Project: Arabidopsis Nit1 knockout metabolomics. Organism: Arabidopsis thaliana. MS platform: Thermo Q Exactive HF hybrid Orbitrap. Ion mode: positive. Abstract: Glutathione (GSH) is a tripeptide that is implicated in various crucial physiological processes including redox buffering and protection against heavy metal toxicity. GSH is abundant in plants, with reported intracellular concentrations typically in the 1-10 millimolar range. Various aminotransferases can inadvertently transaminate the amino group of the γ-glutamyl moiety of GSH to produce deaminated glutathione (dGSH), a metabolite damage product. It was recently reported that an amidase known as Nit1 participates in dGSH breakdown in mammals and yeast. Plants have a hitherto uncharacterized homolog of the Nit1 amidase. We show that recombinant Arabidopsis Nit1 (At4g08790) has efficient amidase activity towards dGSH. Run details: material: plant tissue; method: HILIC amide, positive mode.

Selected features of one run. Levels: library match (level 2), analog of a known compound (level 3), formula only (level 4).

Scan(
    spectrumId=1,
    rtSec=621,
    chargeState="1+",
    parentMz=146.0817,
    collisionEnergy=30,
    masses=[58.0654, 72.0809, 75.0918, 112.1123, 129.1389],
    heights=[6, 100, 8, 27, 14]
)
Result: Ion C6H12NO3+, likely [M+H]+ of C6H11NO3; structure open. Class: Carboxylic acids and derivatives.

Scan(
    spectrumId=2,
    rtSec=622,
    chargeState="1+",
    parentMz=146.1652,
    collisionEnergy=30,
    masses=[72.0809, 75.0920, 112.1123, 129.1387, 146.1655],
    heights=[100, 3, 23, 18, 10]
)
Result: Main product ions: 129.1387 C7H17N2+, 75.0920 C3H11N2+, 72.0809 C4H10N+. spermidine, C7H19N3, [M+H]+, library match (level 2). SMILES NCCCCNCCCN

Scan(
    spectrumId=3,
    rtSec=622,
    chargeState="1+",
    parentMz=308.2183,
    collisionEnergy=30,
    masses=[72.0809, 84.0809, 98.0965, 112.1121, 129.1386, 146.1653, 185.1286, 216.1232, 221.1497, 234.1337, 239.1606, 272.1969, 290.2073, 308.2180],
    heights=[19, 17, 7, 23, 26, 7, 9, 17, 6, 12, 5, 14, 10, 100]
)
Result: Assigned ions: 272.1969 C13H26N3O3+, 216.1232 C10H18NO4+, 129.1386 C7H17N2+, 112.1121 C7H14N+, 84.0809 C5H10N+, 72.0809 C4H10N+. Ion C13H30N3O5+, likely [M+H]+ of C13H29N3O5; structure open. Class: Organooxygen compounds.

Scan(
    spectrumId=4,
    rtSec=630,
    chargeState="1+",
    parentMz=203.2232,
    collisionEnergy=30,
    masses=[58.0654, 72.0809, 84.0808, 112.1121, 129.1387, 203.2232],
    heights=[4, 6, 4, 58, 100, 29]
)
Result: Fragments: 129.1387 C7H17N2+, 84.0808 C5H10N+, 72.0809 C4H10N+. Level 2: Spermine | C10H26N4 | [M+H]+ | NCCCNCCCCNCCCN

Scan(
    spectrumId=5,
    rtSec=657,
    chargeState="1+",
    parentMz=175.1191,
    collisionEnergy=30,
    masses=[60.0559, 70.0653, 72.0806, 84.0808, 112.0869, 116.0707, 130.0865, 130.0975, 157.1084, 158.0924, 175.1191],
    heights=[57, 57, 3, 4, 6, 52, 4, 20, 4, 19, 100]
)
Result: Losses: H3N (ammonia) to 158.0924. C6H14N4O2, seen as [M+H]+. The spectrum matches Arginine, NC(N)=NCCCC(N)C(=O)O (MSI level 2). (Organic acids and derivatives / Carboxylic acids and derivatives)

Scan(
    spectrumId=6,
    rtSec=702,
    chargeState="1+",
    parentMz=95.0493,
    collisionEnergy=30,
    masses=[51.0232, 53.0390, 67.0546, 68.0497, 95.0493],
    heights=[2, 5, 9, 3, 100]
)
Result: Fragment formulas: 67.0546 C5H7+, 53.0390 C4H5+, 51.0232 C4H3+. Composition C6H7O+; not identified further. Possibly formed in the source.

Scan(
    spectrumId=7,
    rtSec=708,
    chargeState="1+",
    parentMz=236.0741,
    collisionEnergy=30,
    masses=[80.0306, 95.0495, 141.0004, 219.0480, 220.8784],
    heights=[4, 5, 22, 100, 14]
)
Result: Peaks explained: 219.0480 C12H11O2S+, 141.0004 C6H5O2S+, 95.0495 C6H7O+. Best structure, with high confidence: Diphenylsulfone, O=S(=O)(c1ccccc1)c1ccccc1 (C12H10O2S, [M+NH4]+). Class: Benzene and substituted derivatives.
Ranked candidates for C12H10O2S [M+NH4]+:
- Diphenylsulfone, O=S(=O)(c1ccccc1)c1ccccc1 (0.95)
- not listed (0.05)

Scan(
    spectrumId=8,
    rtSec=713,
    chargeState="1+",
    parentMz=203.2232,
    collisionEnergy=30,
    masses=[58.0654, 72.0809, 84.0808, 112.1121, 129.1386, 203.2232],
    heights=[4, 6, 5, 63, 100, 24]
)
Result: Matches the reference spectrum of Spermine. Formula C10H26N4, ion [M+H]+, structure NCCCNCCCCNCCCN.

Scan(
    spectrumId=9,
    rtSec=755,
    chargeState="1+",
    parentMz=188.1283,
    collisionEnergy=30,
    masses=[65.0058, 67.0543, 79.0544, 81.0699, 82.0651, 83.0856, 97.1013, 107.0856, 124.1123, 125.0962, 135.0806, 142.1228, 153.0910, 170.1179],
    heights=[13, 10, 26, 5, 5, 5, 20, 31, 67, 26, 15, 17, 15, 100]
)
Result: Peaks explained: 170.1179 C9H16NO2+, 125.0962 C8H13O+, 124.1123 C8H14N+, 107.0856 C8H11+. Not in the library, but it fragments like Azelaic acid (O=C(O)CCCCCCCC(=O)O) offset by -0.9840 = +HN -O. That gives C9H17NO3 ([M+H]+). The link is tentative.

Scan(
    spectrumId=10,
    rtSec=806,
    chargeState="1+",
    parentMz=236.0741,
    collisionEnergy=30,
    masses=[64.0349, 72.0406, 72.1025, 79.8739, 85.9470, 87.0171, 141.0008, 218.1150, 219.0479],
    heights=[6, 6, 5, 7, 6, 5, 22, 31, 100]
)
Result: Fragments: 219.0479 C12H11O2S+, 141.0008 C6H5O2S+. Composition C12H14NO2S+; not identified further.

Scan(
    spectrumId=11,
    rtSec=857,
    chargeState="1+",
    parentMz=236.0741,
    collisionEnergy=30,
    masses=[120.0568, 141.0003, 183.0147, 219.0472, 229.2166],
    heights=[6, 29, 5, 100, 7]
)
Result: Composition C12H14NO2S+; not identified further.

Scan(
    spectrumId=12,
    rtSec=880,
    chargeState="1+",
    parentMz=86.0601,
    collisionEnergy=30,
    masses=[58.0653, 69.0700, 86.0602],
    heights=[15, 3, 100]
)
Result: Composition C4H8NO+; not identified further.
Ranked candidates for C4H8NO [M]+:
- 1,1-dimethylaziridin-1-ium-2-one, C[N+]1(C)CC1=O (0.10)
- not listed (0.90)

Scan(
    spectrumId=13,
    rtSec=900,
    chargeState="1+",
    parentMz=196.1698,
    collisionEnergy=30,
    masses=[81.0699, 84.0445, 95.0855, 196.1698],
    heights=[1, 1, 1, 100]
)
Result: Peaks explained: 95.0855 C7H11+, 84.0445 C4H6NO+, 81.0699 C6H9+. Composition C12H22NO+; not identified further.
